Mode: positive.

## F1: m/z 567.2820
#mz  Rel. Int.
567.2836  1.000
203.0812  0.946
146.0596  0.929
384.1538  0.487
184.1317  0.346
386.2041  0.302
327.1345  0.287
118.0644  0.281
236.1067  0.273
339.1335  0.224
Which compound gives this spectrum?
Unknown. Retention 4.7 min.

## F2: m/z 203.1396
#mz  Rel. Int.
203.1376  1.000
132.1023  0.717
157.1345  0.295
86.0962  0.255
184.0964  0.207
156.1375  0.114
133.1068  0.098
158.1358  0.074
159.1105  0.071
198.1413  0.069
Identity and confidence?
Likely formula C9H18N2O3 ([M+H]+, ion C9H19N2O3+). Class: Carboxylic acids and derivatives. Retention 1.3 min.
Candidates for C9H18N2O3 [M+H]+, with the chance of each: Ala-Leu, CC(C)CC(NC(=O)C(C)N)C(=O)O (35%); Ala-Ile, CCC(C)C(NC(=O)C(C)N)C(=O)O (14%); H-Beta-Ala-Leu-OH, CC(C)CC(NC(=O)CCN)C(=O)O (3%); other (48%)

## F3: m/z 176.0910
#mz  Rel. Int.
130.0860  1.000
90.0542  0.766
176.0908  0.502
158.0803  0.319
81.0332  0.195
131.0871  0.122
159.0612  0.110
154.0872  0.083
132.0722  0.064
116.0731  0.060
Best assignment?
Likely formula C7H13NO4 ([M+H]+, ion C7H14NO4+). Class: Carboxylic acids and derivatives. Retention 1.9 min.

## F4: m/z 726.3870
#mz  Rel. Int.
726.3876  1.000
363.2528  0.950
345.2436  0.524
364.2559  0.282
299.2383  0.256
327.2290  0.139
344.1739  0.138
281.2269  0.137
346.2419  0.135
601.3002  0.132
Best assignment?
Unassigned. Retention 4.7 min.

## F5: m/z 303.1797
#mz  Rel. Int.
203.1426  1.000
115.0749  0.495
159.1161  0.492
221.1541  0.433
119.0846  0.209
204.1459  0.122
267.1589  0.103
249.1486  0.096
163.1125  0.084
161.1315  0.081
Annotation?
Likely formula C15H26O6 ([M+H]+, ion C15H27O6+). Retention 3.0 min.

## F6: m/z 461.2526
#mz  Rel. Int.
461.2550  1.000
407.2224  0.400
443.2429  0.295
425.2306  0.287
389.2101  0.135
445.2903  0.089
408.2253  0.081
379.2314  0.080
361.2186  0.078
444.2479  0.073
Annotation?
Likely formula C26H36O7 ([M+H]+, ion C26H37O7+). Retention 4.3 min.

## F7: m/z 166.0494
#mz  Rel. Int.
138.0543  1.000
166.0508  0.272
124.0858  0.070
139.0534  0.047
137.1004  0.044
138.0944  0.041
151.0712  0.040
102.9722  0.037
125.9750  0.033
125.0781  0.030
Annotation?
Likely formula C8H7NO3 ([M+H]+, ion C8H8NO3+). Retention 2.8 min.
Candidates for C8H7NO3 [M+H]+, with the chance of each: 5-Pyridoxolactone, Cc1ncc2c(c1O)COC2=O (17%); 4-Pyridoxolactone, Cc1ncc2c(c1O)C(=O)OC2 (8%); 3-methyl-2H-1,3-benzoxazole-4,7-dione, CN1COC2=C1C(=O)C=CC2=O (4%); other (71%)

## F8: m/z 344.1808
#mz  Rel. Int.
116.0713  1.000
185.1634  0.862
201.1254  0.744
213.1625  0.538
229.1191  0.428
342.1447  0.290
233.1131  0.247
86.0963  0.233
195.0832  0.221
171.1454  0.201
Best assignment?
Unassigned. Retention 1.9 min.

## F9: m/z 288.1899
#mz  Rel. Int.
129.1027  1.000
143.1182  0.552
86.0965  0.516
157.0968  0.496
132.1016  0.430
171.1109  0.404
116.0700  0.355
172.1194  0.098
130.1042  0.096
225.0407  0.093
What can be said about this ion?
Likely formula C13H25N3O4 ([M+H]+, ion C13H26N3O4+). Retention 2.5 min.
Candidates for C13H25N3O4 [M+H]+, with the chance of each: Gly-Val-Leu, CC(C)CC(NC(=O)C(NC(=O)CN)C(C)C)C(=O)O (16%); Gly-Leu-Val, CC(C)CC(NC(=O)CN)C(=O)NC(C(=O)O)C(C)C (11%); Gly-Val-Ile, CCC(C)C(NC(=O)C(NC(=O)CN)C(C)C)C(=O)O (9%); Gly-Ile-Val, CCC(C)C(NC(=O)CN)C(=O)NC(C(=O)O)C(C)C (7%); other (57%)

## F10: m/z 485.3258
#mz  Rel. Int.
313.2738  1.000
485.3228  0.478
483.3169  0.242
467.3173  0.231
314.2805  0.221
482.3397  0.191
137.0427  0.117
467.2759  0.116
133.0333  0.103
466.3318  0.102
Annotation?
The ion is C30H45O5+. Retention 5.6 min.

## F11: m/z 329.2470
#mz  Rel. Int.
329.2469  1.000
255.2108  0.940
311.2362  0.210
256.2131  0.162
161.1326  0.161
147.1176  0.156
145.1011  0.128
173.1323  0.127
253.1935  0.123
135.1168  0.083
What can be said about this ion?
The ion is C22H33O2+. Class: Steroids and steroid derivatives. Retention 5.0 min.

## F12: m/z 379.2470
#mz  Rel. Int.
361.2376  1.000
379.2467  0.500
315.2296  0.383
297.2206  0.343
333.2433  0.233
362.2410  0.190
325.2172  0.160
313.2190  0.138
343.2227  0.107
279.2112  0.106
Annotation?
Likely formula C22H34O5 ([M+H]+, ion C22H35O5+). Retention 4.0 min.

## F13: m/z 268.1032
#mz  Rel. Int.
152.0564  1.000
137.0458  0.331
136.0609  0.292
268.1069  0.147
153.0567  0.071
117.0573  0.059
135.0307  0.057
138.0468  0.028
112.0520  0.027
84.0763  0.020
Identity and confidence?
Likely formula C10H13N5O4 ([M+H]+, ion C10H14N5O4+). Class: Purine nucleosides. Retention 0.9 min.
Candidates for C10H13N5O4 [M+H]+, with the chance of each: 2'-Deoxyguanosine, N=c1nc(O)c2ncn(C3CC(O)C(CO)O3)c2[nH]1 (14%); other (86%)

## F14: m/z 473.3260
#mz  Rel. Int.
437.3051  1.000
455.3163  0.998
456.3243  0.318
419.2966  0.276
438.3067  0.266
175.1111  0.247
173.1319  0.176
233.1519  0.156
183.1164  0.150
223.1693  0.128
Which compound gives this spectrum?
The ion is C29H45O5+. Retention 4.6 min.

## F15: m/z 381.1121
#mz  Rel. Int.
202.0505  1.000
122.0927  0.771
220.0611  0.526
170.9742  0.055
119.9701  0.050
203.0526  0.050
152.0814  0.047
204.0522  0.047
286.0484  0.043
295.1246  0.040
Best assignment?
The ion is C12H26N2NaO6S2+. Class: Organic sulfuric acids and derivatives. Retention 1.7 min.

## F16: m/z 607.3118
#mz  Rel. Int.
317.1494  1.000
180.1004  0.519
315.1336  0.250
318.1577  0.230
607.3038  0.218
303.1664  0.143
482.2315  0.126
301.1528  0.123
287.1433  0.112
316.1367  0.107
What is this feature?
Likely formula C33H42N4O7 ([M+H]+, ion C33H43N4O7+). Class: Tetrapyrroles and derivatives. Retention 3.9 min.
Candidates for C33H42N4O7 [M+H]+, with the chance of each: C=CC1=C(C)C(Cc2[nH]c(Cc3[nH]c(C=C4NC(=O)C(C)C4CC)c(C)c3CCC(=O)O)c(CC(O)C(=O)O)c2C)NC1=O (8%); C=CC1=C(C)C(Cc2[nH]c(Cc3[nH]c(C=C4NC(=O)C(C)C4CCO)c(C)c3CCC(=O)O)c(CCC(=O)O)c2C)NC1=O (4%); C=CC1=C(C)C(Cc2[nH]c(Cc3[nH]c(C=C4NC(=O)C(C)C4C(C)O)c(C)c3CCC(=O)O)c(CCC(=O)O)c2C)NC1=O (4%); CC=C1C(=O)NC(Cc2[nH]c(Cc3[nH]c(C=C4NC(=O)C(C)C4CC)c(C)c3CCC(=O)O)c(CCC(=O)O)c2C)C1=CO (3%); other (81%)

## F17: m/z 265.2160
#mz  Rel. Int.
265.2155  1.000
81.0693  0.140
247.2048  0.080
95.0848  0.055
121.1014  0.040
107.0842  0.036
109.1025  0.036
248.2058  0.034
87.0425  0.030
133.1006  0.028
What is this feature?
The ion is C17H29O2+. Retention 5.4 min.

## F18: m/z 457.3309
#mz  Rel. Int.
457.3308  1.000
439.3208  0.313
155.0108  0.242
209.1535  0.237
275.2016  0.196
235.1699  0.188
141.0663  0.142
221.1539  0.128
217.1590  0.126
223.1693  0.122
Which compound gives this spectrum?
The ion is C29H45O4+. Retention 5.7 min.

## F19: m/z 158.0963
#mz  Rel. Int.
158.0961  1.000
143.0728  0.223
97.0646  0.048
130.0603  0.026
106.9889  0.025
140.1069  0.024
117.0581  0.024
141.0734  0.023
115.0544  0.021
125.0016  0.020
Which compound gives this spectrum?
The ion is C11H12N+. May be an in-source fragment. Retention 2.4 min.

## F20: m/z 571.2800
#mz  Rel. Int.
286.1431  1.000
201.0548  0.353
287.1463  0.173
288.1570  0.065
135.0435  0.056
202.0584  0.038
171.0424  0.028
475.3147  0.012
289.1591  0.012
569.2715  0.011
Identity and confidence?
The ion is C34H39N2O6+. Class: Benzodioxoles. Retention 5.0 min.

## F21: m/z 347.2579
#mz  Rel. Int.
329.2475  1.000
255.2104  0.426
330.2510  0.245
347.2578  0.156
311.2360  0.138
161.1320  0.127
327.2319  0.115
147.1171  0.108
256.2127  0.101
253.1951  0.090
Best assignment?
The ion is C22H35O3+. Class: Steroids and steroid derivatives. Retention 4.9 min.

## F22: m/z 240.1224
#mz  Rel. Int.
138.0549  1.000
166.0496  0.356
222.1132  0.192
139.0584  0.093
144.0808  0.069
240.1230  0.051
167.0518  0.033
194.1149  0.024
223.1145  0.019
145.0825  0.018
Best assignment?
Likely formula C12H17NO4 ([M+H]+, ion C12H18NO4+). Retention 2.8 min.

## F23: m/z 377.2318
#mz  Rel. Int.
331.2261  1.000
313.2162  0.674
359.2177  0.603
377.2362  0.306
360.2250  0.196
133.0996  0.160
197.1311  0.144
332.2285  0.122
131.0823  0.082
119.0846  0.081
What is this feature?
The ion is C22H33O5+. Retention 4.3 min.

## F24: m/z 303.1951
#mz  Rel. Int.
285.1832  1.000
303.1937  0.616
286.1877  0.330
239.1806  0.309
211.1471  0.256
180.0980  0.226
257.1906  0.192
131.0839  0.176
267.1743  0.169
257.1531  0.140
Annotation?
The ion is C19H27O3+. Retention 3.4 min.

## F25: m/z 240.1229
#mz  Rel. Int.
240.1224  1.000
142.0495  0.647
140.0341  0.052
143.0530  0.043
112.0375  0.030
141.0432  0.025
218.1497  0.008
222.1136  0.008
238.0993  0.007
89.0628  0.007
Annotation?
Dihydroisoflavipucine, C12H17NO4, [M+H]+, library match (level 2). SMILES Cc1cc2c(c(=O)[nH]1)OC(C(O)CC(C)C)O2 No standard was run, so an isomer is possible. Compound class: Organoheterocyclic compounds > Pyridines and derivatives. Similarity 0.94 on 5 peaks. Retention 3.4 min.

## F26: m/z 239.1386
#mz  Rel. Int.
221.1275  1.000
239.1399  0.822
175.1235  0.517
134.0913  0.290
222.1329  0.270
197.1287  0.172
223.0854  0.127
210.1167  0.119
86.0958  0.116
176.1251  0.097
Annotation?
The ion is C12H19N2O3+. Retention 2.6 min.

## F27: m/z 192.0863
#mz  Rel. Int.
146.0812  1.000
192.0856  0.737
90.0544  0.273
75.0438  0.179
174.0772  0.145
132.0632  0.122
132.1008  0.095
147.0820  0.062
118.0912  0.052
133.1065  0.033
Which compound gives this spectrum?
The ion is C7H14NO5+. Another ion of the same compound would help confirm this. Retention 0.7 min.

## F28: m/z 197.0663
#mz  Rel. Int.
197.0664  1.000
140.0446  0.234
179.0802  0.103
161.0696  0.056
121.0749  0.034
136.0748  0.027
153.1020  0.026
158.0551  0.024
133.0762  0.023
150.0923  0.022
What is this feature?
Likely formula C7H8N4O3 ([M+H]+, ion C7H9N4O3+). Retention 2.0 min.
Candidates for C7H8N4O3 [M+H]+, with the chance of each: 1,7-dimethyluric acid, Cn1c(=O)[nH]c2[nH]c(=O)n(C)c2c1=O (26%); 1,9-dimethyluric acid, Cn1c(=O)[nH]c2c([nH]c(=O)n2C)c1=O (11%); other (63%)

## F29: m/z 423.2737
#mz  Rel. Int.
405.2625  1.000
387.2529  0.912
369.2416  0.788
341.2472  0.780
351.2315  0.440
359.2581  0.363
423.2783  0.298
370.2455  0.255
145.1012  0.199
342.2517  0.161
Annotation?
The ion is C24H39O6+. Class: Steroids and steroid derivatives. Retention 4.3 min.

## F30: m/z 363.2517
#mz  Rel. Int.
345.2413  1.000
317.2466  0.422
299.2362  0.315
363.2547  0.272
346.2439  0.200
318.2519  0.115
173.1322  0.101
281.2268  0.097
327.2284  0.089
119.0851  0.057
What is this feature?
Likely formula C22H34O4 ([M+H]+, ion C22H35O4+). Retention 4.4 min.

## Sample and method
Source: Homo sapiens
MS platform: maXis impact HD
Material: stool (fecal swab)
Method: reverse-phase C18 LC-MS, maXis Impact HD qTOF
Extract: 90% ethanol-water
Title: American Gut Phase 1 - Metabolomics
